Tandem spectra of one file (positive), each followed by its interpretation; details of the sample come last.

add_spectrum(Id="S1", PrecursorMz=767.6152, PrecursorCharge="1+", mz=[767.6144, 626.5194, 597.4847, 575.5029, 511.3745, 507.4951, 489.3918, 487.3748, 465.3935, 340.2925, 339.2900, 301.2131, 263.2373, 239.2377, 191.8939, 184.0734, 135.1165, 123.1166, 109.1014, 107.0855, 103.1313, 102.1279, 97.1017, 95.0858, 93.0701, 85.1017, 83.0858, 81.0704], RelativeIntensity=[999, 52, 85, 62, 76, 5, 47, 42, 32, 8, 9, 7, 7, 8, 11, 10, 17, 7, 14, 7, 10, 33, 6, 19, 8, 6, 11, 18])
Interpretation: Best ion formula, uncertain: C47H84NaO6+. Observed at 883 s. Collision energy 25.
Assigned peaks: 767.6144 C47H84NaO6+ precursor; 597.4847 C37H66NaO4+; 511.3745 C31H52NaO4+; 507.4951 C37H63+; 489.3918 C29H54NaO4+; 487.3748 C29H52NaO4+; 339.2900 C21H39O3+; 301.2131 C18H30NaO2+; 263.2373 C18H31O+; 239.2377 C16H31O+; 184.0734 C9H12O4+•; 135.1165 C10H15+; 123.1166 C9H15+; 109.1014 C8H13+; 107.0855 C8H11+; 97.1017 C7H13+; 95.0858 C7H11+; 93.0701 C7H9+; 85.1017 C6H13+; 83.0858 C6H11+; 81.0704 C6H9+

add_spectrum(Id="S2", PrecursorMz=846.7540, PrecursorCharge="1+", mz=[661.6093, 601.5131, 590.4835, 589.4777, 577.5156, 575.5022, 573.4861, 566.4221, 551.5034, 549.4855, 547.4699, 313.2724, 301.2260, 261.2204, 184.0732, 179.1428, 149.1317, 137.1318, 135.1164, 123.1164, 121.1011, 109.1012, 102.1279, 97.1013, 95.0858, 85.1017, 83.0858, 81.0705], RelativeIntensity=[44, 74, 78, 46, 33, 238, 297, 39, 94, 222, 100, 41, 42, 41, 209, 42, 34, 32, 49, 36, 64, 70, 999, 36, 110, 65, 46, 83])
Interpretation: Ion formula C53H100NO6+; adduct and structure open. Likely class: Glycerolipids. Observed at 884 s. Collision energy 25.
Assigned peaks: 575.5022 C37H67O4+; 573.4861 C37H65O4+; 551.5034 C35H67O4+; 184.0732 C9H12O4+•; 179.1428 C12H19O+; 135.1164 C10H15+; 121.1011 C9H13+; 109.1012 C8H13+; 95.0858 C7H11+; 85.1017 C6H13+; 83.0858 C6H11+; 81.0705 C6H9+

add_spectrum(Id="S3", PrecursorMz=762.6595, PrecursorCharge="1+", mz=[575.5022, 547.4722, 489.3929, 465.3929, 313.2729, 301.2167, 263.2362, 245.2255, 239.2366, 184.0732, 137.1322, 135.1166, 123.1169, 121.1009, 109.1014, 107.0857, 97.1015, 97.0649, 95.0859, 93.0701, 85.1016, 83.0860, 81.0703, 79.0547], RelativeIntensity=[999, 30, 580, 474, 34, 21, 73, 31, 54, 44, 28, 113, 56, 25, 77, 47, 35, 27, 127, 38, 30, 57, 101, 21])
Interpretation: Level 3: TG 44:3 | C47H84O6 | [M+NH4]+. Only the total of carbons and double bonds is known. Observed at 884 s. Collision energy 25.
Assigned peaks: 575.5022 C37H67O4+; 489.3929 C31H53O4+; 465.3929 C29H53O4+; 263.2362 C18H31O+; 239.2366 C16H31O+; 135.1166 C10H15+; 123.1169 C9H15+; 109.1014 C8H13+; 107.0857 C8H11+; 95.0859 C7H11+; 83.0860 C6H11+; 81.0703 C6H9+

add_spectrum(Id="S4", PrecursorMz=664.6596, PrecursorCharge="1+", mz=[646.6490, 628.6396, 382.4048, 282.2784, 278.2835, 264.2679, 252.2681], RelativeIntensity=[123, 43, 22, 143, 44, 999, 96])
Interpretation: Lipid: Cer 18:1;O2/25:0 (C43H85NO3, [M+H]+). Double-bond positions are not determined. Observed at 885 s. Collision energy 25.
Assigned peaks: 646.6490 C43H84NO2+ (loss of H2O); 628.6396 C43H82NO+ (loss of 2 H2O); 282.2784 C18H36NO+; 278.2835 C19H36N+; 264.2679 C18H34N+; 252.2681 C17H34N+

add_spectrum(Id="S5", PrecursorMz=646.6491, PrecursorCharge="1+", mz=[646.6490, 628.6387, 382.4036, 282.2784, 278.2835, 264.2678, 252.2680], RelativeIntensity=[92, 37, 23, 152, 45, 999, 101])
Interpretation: Level 3: Cer 18:1;O2/25:0 | C43H85NO3 | [M+H-H2O]+. Double-bond positions are not determined. Observed at 885 s. Collision energy 25.
Assigned peaks: 646.6490 C43H84NO2+ precursor; 282.2784 C18H36NO+; 278.2835 C19H36N+; 264.2678 C18H34N+; 252.2680 C17H34N+

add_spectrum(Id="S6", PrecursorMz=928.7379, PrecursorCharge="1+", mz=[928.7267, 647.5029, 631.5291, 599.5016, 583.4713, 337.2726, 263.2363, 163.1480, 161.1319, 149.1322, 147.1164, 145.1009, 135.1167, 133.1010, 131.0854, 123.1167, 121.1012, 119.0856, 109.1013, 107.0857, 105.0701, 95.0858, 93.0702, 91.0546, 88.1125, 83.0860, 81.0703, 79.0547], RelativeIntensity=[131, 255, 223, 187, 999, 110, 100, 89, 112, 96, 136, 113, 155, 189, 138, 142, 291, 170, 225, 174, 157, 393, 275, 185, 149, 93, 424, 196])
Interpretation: Ion formula C60H98NO6+; adduct and structure open. Likely class: Glycerolipids. Observed at 885 s. Collision energy 25.
Assigned peaks: 647.5029 C43H67O4+; 631.5291 C40H71O5+; 599.5016 C39H67O4+; 583.4713 C38H63O4+; 263.2363 C18H31O+; 163.1480 C12H19+; 161.1319 C12H17+; 149.1322 C11H17+; 147.1164 C11H15+; 145.1009 C11H13+; 135.1167 C10H15+; 133.1010 C10H13+; 131.0854 C10H11+; 123.1167 C9H15+; 121.1012 C9H13+; 119.0856 C9H11+; 109.1013 C8H13+; 107.0857 C8H11+; 105.0701 C8H9+; 95.0858 C7H11+; 93.0702 C7H9+; 91.0546 C7H7+; 83.0860 C6H11+; 81.0703 C6H9+; 79.0547 C6H7+

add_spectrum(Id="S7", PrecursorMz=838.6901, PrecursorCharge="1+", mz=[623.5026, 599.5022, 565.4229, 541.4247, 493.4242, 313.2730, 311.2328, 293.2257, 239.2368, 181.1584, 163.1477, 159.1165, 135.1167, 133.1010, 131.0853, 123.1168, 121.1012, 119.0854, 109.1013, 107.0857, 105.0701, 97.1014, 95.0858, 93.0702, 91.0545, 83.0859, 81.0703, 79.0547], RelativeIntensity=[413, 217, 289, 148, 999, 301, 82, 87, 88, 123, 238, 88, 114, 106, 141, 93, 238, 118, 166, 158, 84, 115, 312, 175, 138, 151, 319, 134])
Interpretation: Level 3: TG 50:7 | C53H88O6 | [M+NH4]+. Only the total of carbons and double bonds is known. Observed at 886 s. Collision energy 25.
Assigned peaks: 623.5026 C41H67O4+; 599.5022 C39H67O4+; 541.4247 C35H57O4+; 493.4242 C31H57O4+; 313.2730 C19H37O3+; 293.2257 C22H29+; 239.2368 C16H31O+; 181.1584 C12H21O+; 163.1477 C12H19+; 159.1165 C12H15+; 135.1167 C10H15+; 133.1010 C10H13+; 131.0853 C10H11+; 123.1168 C9H15+; 121.1012 C9H13+; 119.0854 C9H11+; 109.1013 C8H13+; 107.0857 C8H11+; 105.0701 C8H9+; 97.1014 C7H13+; 95.0858 C7H11+; 93.0702 C7H9+; 91.0545 C7H7+; 83.0859 C6H11+; 81.0703 C6H9+; 79.0547 C6H7+

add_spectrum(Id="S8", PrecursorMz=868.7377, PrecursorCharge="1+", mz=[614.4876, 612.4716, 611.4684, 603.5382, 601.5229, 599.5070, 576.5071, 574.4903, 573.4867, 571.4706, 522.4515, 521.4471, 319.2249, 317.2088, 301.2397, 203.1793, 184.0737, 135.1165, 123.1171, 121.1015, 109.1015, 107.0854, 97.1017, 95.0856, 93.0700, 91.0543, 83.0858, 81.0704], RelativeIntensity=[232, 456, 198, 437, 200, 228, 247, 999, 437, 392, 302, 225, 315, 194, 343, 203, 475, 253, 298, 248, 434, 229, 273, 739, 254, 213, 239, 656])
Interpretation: Level 4: C55H98NO6+. Observed at 889 s. Collision energy 25.
Assigned peaks: 611.4684 C39H63O5+; 601.5229 C39H69O4+; 599.5070 C39H67O4+; 573.4867 C37H65O4+; 571.4706 C37H63O4+; 522.4515 C32H60NO4+; 521.4471 C32H59NO4+•; 301.2397 C20H31NO+•; 203.1793 C15H23+; 184.0737 C9H12O4+•; 135.1165 C10H15+; 123.1171 C9H15+; 121.1015 C9H13+; 109.1015 C8H13+; 107.0854 C8H11+; 97.1017 C7H13+; 95.0856 C7H11+; 93.0700 C7H9+; 91.0543 C7H7+; 83.0858 C6H11+; 81.0704 C6H9+

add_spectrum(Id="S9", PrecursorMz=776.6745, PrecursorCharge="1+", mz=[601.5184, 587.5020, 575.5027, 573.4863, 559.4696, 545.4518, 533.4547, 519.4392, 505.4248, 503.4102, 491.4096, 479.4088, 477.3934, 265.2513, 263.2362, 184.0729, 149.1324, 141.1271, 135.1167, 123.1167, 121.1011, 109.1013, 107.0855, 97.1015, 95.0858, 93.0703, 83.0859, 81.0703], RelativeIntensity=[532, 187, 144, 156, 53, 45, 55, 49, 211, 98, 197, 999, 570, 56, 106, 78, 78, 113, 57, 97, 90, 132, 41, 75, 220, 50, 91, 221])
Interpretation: triacylglycerol; TG 45:3; C48H86O6; [M+NH4]+. Only the total of carbons and double bonds is known. Observed at 889 s. Collision energy 25.
Assigned peaks: 601.5184 C39H69O4+; 587.5020 C38H67O4+; 575.5027 C37H67O4+; 573.4863 C37H65O4+; 505.4248 C32H57O4+; 503.4102 C32H55O4+; 491.4096 C31H55O4+; 479.4088 C30H55O4+; 477.3934 C30H53O4+; 263.2362 C18H31O+; 149.1324 C11H17+; 141.1271 C9H17O+; 135.1167 C10H15+; 123.1167 C9H15+; 121.1011 C9H13+; 109.1013 C8H13+; 107.0855 C8H11+; 97.1015 C7H13+; 95.0858 C7H11+; 93.0703 C7H9+; 83.0859 C6H11+; 81.0703 C6H9+

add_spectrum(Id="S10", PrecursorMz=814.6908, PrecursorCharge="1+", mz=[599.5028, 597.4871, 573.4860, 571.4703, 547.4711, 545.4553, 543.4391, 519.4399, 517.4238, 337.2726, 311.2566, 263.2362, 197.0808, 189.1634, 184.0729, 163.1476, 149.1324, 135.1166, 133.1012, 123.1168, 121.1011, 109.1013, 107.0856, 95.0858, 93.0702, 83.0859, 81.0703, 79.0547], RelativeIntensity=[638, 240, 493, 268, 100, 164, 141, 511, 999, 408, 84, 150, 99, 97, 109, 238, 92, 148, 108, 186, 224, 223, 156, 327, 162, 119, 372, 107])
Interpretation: Level 3: TG 48:5 | C51H88O6 | [M+NH4]+. Observed at 889 s. Collision energy 25.
Assigned peaks: 599.5028 C39H67O4+; 597.4871 C39H65O4+; 547.4711 C35H63O4+; 545.4553 C35H61O4+; 519.4399 C33H59O4+; 517.4238 C33H57O4+; 263.2362 C18H31O+; 197.0808 C10H13O4+; 189.1634 C14H21+; 163.1476 C12H19+; 149.1324 C11H17+; 135.1166 C10H15+; 133.1012 C10H13+; 123.1168 C9H15+; 121.1011 C9H13+; 109.1013 C8H13+; 107.0856 C8H11+; 95.0858 C7H11+; 93.0702 C7H9+; 83.0859 C6H11+; 81.0703 C6H9+; 79.0547 C6H7+

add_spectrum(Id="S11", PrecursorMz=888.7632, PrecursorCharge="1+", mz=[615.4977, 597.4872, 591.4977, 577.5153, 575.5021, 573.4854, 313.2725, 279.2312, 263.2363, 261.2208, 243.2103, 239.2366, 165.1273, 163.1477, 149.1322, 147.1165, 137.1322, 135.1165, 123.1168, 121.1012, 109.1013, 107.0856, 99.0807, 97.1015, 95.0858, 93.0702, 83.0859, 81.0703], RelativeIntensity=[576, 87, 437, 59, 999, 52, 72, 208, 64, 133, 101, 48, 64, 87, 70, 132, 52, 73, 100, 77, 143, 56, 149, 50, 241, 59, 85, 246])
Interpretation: Best ion formula, uncertain: C55H102NO7+. Observed at 892 s. Collision energy 25.
Assigned peaks: 615.4977 C39H67O5+; 591.4977 C37H67O5+; 575.5021 C37H67O4+; 279.2312 C18H31O2+; 263.2363 C18H31O+; 261.2208 C18H29O+; 243.2103 C18H27+; 239.2366 C16H31O+; 165.1273 C11H17O+; 163.1477 C12H19+; 149.1322 C11H17+; 147.1165 C11H15+; 137.1322 C10H17+; 135.1165 C10H15+; 123.1168 C9H15+; 121.1012 C9H13+; 109.1013 C8H13+; 107.0856 C8H11+; 99.0807 C6H11O+; 97.1015 C7H13+; 95.0858 C7H11+; 93.0702 C7H9+; 83.0859 C6H11+; 81.0703 C6H9+

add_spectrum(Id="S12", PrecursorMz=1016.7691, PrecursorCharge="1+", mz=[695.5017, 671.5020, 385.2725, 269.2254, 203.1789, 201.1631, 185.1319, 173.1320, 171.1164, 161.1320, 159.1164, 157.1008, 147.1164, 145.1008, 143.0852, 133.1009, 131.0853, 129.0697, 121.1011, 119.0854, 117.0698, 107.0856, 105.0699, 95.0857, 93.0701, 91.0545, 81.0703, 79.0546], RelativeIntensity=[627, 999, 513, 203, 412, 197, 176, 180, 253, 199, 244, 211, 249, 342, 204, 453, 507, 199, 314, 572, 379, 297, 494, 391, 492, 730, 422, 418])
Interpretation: Ion formula C65H103NNaO6+; adduct and structure open. This ion alone may not settle the call. Observed at 892 s. Collision energy 25.
Assigned peaks: 385.2725 C23H38NaO3+; 203.1789 C15H23+; 185.1319 C14H17+; 173.1320 C13H17+; 171.1164 C13H15+; 161.1320 C12H17+; 159.1164 C12H15+; 157.1008 C12H13+; 147.1164 C11H15+; 145.1008 C11H13+; 143.0852 C11H11+; 133.1009 C10H13+; 131.0853 C10H11+; 129.0697 C10H9+; 121.1011 C9H13+; 119.0854 C9H11+; 117.0698 C9H9+; 107.0856 C8H11+; 105.0699 C8H9+; 95.0857 C7H11+; 93.0701 C7H9+; 91.0545 C7H7+; 81.0703 C6H9+; 79.0546 C6H7+

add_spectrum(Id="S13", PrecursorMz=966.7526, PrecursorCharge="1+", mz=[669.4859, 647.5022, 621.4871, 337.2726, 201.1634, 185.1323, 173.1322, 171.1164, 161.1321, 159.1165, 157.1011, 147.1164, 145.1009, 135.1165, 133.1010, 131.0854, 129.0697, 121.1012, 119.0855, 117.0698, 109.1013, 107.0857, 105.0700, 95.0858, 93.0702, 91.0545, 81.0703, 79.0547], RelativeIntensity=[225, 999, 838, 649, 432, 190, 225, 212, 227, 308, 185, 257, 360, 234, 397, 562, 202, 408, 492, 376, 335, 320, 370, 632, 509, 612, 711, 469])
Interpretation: Ion formula C61H101NNaO6+; adduct and structure open. This ion alone may not settle the call. Observed at 893 s. Collision energy 25.
Assigned peaks: 337.2726 C19H38NaO3+; 201.1634 C15H21+; 185.1323 C14H17+; 173.1322 C13H17+; 171.1164 C13H15+; 161.1321 C12H17+; 159.1165 C12H15+; 157.1011 C12H13+; 147.1164 C11H15+; 145.1009 C11H13+; 135.1165 C10H15+; 133.1010 C10H13+; 131.0854 C10H11+; 129.0697 C10H9+; 121.1012 C9H13+; 119.0855 C9H11+; 117.0698 C9H9+; 109.1013 C8H13+; 107.0857 C8H11+; 105.0700 C8H9+; 95.0858 C7H11+; 93.0702 C7H9+; 91.0545 C7H7+; 81.0703 C6H9+; 79.0547 C6H7+

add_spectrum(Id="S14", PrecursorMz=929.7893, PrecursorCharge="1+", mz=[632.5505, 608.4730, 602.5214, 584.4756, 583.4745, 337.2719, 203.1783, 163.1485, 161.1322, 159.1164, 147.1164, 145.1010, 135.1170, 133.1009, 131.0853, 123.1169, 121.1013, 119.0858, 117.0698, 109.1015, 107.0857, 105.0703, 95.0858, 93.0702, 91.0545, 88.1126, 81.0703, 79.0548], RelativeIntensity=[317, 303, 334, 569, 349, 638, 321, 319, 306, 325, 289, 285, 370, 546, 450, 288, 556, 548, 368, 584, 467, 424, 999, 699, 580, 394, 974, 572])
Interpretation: Ion formula C57H105N2O7+; adduct and structure open. This ion alone may not settle the call. Observed at 894 s. Collision energy 25.
Assigned peaks: 632.5505 C39H72N2O4+•; 583.4745 C38H63O4+; 337.2719 C16H37N2O5+; 163.1485 C12H19+; 161.1322 C12H17+; 159.1164 C12H15+; 147.1164 C11H15+; 145.1010 C11H13+; 135.1170 C10H15+; 133.1009 C10H13+; 131.0853 C10H11+; 123.1169 C9H15+; 121.1013 C9H13+; 119.0858 C9H11+; 117.0698 C9H9+; 109.1015 C8H13+; 107.0857 C8H11+; 105.0703 C8H9+; 95.0858 C7H11+; 93.0702 C7H9+; 91.0545 C7H7+; 88.1126 C5H14N+; 81.0703 C6H9+; 79.0548 C6H7+

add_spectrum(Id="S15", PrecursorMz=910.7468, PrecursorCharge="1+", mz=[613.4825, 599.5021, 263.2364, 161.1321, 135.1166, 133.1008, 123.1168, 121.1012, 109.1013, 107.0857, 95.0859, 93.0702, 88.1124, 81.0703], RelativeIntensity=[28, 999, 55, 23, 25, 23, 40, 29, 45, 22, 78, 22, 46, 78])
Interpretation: Ion formula C55H101NNaO7+; adduct and structure open. This ion alone may not settle the call. Observed at 894 s. Collision energy 25.
Assigned peaks: 263.2364 C18H31O+; 109.1013 C8H13+; 95.0859 C7H11+; 88.1124 C5H14N+; 81.0703 C6H9+

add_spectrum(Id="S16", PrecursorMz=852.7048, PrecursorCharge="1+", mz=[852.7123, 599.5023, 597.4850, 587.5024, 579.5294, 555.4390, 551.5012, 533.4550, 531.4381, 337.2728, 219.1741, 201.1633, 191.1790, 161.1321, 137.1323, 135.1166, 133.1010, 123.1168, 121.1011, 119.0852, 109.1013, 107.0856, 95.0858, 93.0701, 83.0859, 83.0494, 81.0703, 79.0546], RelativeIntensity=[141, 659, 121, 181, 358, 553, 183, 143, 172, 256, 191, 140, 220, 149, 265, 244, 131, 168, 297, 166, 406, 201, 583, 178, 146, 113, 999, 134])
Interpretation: Lipid: TG 51:7 (C54H90O6, [M+NH4]+). Sum composition; the individual chains are not resolved. Observed at 895 s. Collision energy 25.
Assigned peaks: 852.7123 C54H94NO6+ precursor; 599.5023 C39H67O4+; 587.5024 C38H67O4+; 533.4550 C34H61O4+; 337.2728 C21H37O3+; 219.1741 C15H23O+; 201.1633 C15H21+; 191.1790 C14H23+; 161.1321 C12H17+; 137.1323 C10H17+; 135.1166 C10H15+; 133.1010 C10H13+; 123.1168 C9H15+; 121.1011 C9H13+; 119.0852 C9H11+; 109.1013 C8H13+; 107.0856 C8H11+; 95.0858 C7H11+; 93.0701 C7H9+; 83.0859 C6H11+; 83.0494 C5H7O+; 81.0703 C6H9+; 79.0546 C6H7+

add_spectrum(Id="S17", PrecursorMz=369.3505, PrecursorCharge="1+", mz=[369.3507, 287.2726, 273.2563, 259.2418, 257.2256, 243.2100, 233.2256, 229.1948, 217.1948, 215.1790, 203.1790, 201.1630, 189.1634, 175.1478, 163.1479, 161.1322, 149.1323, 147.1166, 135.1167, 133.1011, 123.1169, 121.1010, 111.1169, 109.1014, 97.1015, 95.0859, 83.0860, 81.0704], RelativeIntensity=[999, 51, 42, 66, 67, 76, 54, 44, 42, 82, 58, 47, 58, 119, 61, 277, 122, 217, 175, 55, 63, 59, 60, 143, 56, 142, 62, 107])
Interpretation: Ion formula C27H45+; adduct and structure open. Likely class: Steroids and steroid derivatives. Observed at 896 s. Collision energy 25.
Assigned peaks: 369.3507 C27H45+ precursor; 287.2726 C21H35+ (loss of C6H10); 259.2418 C19H31+; 229.1948 C17H25+; 217.1948 C16H25+; 215.1790 C16H23+; 203.1790 C15H23+; 189.1634 C14H21+; 175.1478 C13H19+; 163.1479 C12H19+; 161.1322 C12H17+; 149.1323 C11H17+; 147.1166 C11H15+; 135.1167 C10H15+; 133.1011 C10H13+; 123.1169 C9H15+; 121.1010 C9H13+; 111.1169 C8H15+; 109.1014 C8H13+; 97.1015 C7H13+; 95.0859 C7H11+; 83.0860 C6H11+; 81.0704 C6H9+

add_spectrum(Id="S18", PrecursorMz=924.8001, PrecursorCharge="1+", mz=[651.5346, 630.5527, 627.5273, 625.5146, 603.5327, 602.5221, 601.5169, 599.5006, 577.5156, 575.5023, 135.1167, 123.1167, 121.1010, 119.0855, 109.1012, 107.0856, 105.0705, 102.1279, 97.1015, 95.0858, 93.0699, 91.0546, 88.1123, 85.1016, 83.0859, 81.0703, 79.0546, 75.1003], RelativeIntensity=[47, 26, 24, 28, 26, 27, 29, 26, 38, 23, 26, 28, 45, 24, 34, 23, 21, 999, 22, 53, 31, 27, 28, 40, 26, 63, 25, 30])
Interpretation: Ion formula C59H106NO6+; adduct and structure open. Likely class: Glycerolipids. Observed at 899 s. Collision energy 25.
Assigned peaks: 651.5346 C43H71O4+; 121.1010 C9H13+; 95.0858 C7H11+; 81.0703 C6H9+

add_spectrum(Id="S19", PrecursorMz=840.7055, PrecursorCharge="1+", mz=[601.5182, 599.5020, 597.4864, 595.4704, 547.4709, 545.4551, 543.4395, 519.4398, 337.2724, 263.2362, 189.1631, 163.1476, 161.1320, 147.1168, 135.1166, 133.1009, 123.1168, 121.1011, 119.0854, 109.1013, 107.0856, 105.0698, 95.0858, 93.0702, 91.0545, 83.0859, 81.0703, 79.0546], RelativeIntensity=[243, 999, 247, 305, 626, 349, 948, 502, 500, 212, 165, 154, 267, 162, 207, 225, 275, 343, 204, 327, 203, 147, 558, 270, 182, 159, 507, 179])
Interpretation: triacylglycerol; TG 50:6; C53H90O6; [M+NH4]+. Observed at 900 s. Collision energy 25.
Assigned peaks: 601.5182 C39H69O4+; 599.5020 C39H67O4+; 597.4864 C39H65O4+; 595.4704 C39H63O4+; 547.4709 C35H63O4+; 545.4551 C35H61O4+; 543.4395 C35H59O4+; 519.4398 C33H59O4+; 263.2362 C18H31O+; 163.1476 C12H19+; 161.1320 C12H17+; 147.1168 C11H15+; 135.1166 C10H15+; 133.1009 C10H13+; 123.1168 C9H15+; 121.1011 C9H13+; 119.0854 C9H11+; 109.1013 C8H13+; 107.0856 C8H11+; 105.0698 C8H9+; 95.0858 C7H11+; 93.0702 C7H9+; 91.0545 C7H7+; 83.0859 C6H11+; 81.0703 C6H9+; 79.0546 C6H7+

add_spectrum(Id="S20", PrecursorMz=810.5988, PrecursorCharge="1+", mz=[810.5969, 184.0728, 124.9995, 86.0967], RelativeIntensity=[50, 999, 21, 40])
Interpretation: Likely formula C46H84NO8P ([M+H]+, ion C46H85NO8P+). Observed at 903 s. Collision energy 25.
Assigned peaks: 810.5969 C46H85NO8P+ precursor; 184.0728 C5H15NO4P+; 86.0967 C5H12N+

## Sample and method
Species: Mus musculus
Acquired on: Thermo Q Exactive Plus Orbitrap
Method: positive mode, reversed phase C18
Material: liver
Genotype: wild type
Treatment: 24 h fasting, no NAC
Sample: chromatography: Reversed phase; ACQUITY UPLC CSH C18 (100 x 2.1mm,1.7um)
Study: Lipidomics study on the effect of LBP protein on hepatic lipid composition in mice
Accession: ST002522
